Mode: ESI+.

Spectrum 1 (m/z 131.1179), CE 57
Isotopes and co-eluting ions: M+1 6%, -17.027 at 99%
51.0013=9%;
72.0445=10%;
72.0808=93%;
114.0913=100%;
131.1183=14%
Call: N-acetylputrescine, CC(=O)NCCCCN; C6H14N2O, [M+H]+. No standard was run. Likely class: Carboximidic acids and derivatives. Eluted at 6.7 min.
Candidates for C6H14N2O [M+H]+, with the chance of each: N-acetylputrescine, CC(=O)NCCCCN (100%); something else (0%)
Fragment ions: 131.1183: precursor; 114.0913: C6H12NO+ (NH3 lost); 72.0808: C4H10N+ (C2H5NO lost); 72.0445: C3H6NO+ (C3H9N lost)

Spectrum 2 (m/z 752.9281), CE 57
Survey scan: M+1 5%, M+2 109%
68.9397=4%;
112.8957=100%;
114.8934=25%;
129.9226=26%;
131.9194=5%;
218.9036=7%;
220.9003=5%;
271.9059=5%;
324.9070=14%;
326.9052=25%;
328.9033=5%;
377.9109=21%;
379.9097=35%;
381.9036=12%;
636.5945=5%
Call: Unassigned. Eluted at 6.8 min.

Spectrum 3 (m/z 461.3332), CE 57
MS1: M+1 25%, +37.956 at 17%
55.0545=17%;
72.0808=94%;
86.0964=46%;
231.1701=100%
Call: The ion is C22H45N4O6+. Eluted at 6.5 min.
Fragment ions: 231.1701: C11H23N2O3+; 86.0964: C5H12N+; 72.0808: C4H10N+; 55.0545: C4H7+

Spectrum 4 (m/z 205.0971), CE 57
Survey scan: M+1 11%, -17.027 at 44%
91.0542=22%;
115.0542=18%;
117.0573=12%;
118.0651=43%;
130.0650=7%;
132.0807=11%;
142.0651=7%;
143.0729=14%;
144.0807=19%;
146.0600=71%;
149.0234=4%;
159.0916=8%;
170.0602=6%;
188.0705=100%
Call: [M+H]+, C11H12N2O2, NC(Cc1c[nH]c2ccccc12)C(=O)O, Tryptophan [level 2]. Eluted at 6.8 min.
Fragment ions: 188.0705: C11H10NO2+ (NH3 lost); 170.0602: C11H8NO+ (H2O + NH3 lost); 159.0916: C10H11N2+ tryptophan immonium; 146.0600: C9H8NO+ (C2H5NO lost); 144.0807: C10H10N+ (CH3NO2 lost); 143.0729: C10H9N+•; 142.0651: C10H8N+ (CH5NO2 lost); 132.0807: C9H10N+ (C2H3NO2 lost); 130.0650: C9H8N+ indolylmethyl (quinolinium); 118.0651: C8H8N+ (C3H5NO2 lost); 117.0573: C8H7N+•; 115.0542: C9H7+ (C2H6N2O2 lost); 91.0542: C7H7+ (C4H6N2O2 lost)

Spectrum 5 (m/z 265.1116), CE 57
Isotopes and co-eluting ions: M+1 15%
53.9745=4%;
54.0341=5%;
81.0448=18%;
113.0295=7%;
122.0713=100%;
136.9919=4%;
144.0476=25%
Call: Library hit: Thiamine; C12H17N4OS; [M]+; Cc1ncc(C[n+]2csc(CCO)c2C)c(=N)[nH]1. Eluted at 6.7 min.
Fragment ions: 144.0476: C6H10NOS+ (C6H7N3 lost); 122.0713: C6H8N3+ (C6H9NOS lost); 81.0448: C4H5N2+ (C8H12N2OS lost); 54.0341: C3H4N+

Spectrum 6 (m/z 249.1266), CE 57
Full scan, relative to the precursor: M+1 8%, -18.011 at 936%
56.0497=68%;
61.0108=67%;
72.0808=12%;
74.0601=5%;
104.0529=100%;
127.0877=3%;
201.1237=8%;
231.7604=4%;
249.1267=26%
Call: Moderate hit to met-val, C(CC(N)C(=O)NC(C(=O)O)C(C)C)SC; C10H20N2O3S as [M+H]+. The formula is firmer than the structure. Belongs to Organic acids and derivatives / Carboxylic acids and derivatives. Eluted at 6.8 min.
Fragment ions: 249.1267: precursor; 201.1237: C9H17N2O3+ (CH4S lost); 104.0529: C4H10NS+ (C6H11NO3 lost); 74.0601: C3H8NO+ (C7H13NO2S lost); 72.0808: C4H10N+ (C6H11NO3S lost); 61.0108: C2H5S+ (C8H16N2O3 lost); 56.0497: C3H6N+ (C7H15NO3S lost)

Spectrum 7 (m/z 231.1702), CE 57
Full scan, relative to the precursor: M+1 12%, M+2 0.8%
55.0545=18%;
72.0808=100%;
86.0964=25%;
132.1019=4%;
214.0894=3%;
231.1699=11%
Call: The ion is C11H23N2O3+. Likely class: Carboxylic acids and derivatives. Eluted at 6.6 min.
Fragment ions: 231.1699: precursor; 132.1019: C6H14NO2+ (C5H9NO lost); 86.0964: C5H12N+ (C6H11NO3 lost); 72.0808: C4H10N+ (C7H13NO3 lost); 55.0545: C4H7+ (C7H16N2O3 lost)

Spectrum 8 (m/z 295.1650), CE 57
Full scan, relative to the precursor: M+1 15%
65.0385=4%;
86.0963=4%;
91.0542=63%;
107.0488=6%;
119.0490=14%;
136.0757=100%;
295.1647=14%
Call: H-Tyr-Leu-OH, CC(C)CC(NC(=O)C(N)Cc1ccc(O)cc1)C(=O)O or a close isomer (C15H22N2O4, [M+H]+). Likely class: Carboxylic acids and derivatives. Eluted at 6.6 min.
Candidates for C15H22N2O4 [M+H]+, with the chance of each: H-Tyr-Leu-OH, CC(C)CC(NC(=O)C(N)Cc1ccc(O)cc1)C(=O)O (40%); H-Tyr-Ile-OH, CCC(C)C(NC(=O)C(N)Cc1ccc(O)cc1)C(=O)O (9%); something else (51%)
Fragment ions: 295.1647: precursor; 136.0757: C8H10NO+ (C7H13NO3 lost); 119.0490: C8H7O+ (C7H16N2O3 lost); 107.0488: C7H7O+ (C8H16N2O3 lost); 91.0542: C7H7+; 86.0963: C5H12N+; 65.0385: C5H5+

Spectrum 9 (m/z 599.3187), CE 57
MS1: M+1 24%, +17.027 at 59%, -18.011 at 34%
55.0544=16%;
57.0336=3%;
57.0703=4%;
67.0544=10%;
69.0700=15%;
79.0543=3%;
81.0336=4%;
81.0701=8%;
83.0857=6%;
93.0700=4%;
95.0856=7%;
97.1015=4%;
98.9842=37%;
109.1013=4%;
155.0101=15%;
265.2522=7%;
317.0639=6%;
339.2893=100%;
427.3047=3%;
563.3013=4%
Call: Lipid LPI 18:1 (C27H51O12P, [M+H]+); chains and positions are not fixed. Eluted at 6.5 min.
Fragment ions: 339.2893: C21H39O3+; 317.0639: C9H18O10P+; 265.2522: C18H33O+; 155.0101: C3H8O5P+; 98.9842: H4O4P+; 95.0856: C7H11+; 93.0700: C7H9+; 83.0857: C6H11+; 81.0701: C6H9+; 69.0700: C5H9+; 67.0544: C5H7+; 57.0703: C4H9+; 55.0544: C4H7+

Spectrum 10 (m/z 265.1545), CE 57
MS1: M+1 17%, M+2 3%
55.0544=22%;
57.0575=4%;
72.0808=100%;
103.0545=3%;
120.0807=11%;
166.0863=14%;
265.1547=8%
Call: C14H20N2O3, seen as [M+H]+. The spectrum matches Valylphenylalanine, CC(C)C(N)C(=O)NC(Cc1ccccc1)C(=O)O (MSI level 2). Belongs to Organic acids and derivatives / Carboxylic acids and derivatives. Eluted at 6.5 min.
Fragment ions: 265.1547: precursor; 166.0863: C9H12NO2+ (C5H9NO lost); 120.0807: C8H10N+ phenylalanine immonium; 103.0545: C8H7+ (C6H14N2O3 lost); 72.0808: C4H10N+ valine immonium; 55.0544: C4H7+

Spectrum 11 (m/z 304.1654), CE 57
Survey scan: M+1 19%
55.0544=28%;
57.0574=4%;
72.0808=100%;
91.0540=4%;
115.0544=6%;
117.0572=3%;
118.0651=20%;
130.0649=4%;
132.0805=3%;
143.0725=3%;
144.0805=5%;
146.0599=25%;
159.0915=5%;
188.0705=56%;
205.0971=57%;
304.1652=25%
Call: C16H21N3O3, [M+H]+: Val-trp or an isomer (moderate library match). CC(C)C(N)C(=O)NC(Cc1c[nH]c2ccccc12)C(=O)O. Eluted at 6.5 min.
Fragment ions: 304.1652: precursor; 205.0971: C11H13N2O2+ (C5H9NO lost); 188.0705: C11H10NO2+ (C5H12N2O lost); 159.0915: C10H11N2+ (C6H11NO3 lost); 146.0599: C9H8NO+ (C7H14N2O2 lost); 144.0805: C10H10N+ (C6H12N2O3 lost); 132.0805: C9H10N+ (C7H12N2O3 lost); 130.0649: C9H8N+ (C7H14N2O3 lost); 72.0808: C4H10N+; 55.0544: C4H7+

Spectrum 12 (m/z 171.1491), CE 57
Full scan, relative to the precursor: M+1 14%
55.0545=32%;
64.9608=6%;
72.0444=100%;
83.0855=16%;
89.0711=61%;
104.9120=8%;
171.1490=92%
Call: Likely formula C9H18N2O ([M+H]+, ion C9H19N2O+). Eluted at 6.6 min.
Candidates for C9H18N2O [M+H]+, with the chance of each: 3-Cyclohexyl-1,1-dimethylurea, CN(C)C(=O)NC1CCCCC1 (28%); something else (72%)
Fragment ions: 171.1490: precursor; 89.0711: C3H9N2O+ (C6H10 lost); 83.0855: C6H11+ (C3H8N2O lost); 72.0444: C3H6NO+ (C6H13N lost); 55.0545: C4H7+ (C5H12N2O lost)

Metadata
Species: Homo sapiens
Instrument: Thermo Q Exactive HF hybrid Orbitrap
Study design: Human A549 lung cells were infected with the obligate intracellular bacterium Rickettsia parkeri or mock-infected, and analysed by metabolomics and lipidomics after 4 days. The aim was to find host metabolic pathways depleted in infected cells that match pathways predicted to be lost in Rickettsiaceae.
Sample: strain: A549; time: 4 days; material: A549 cells; treatment: mock infection (DMEM only); genotype: Human
Dataset: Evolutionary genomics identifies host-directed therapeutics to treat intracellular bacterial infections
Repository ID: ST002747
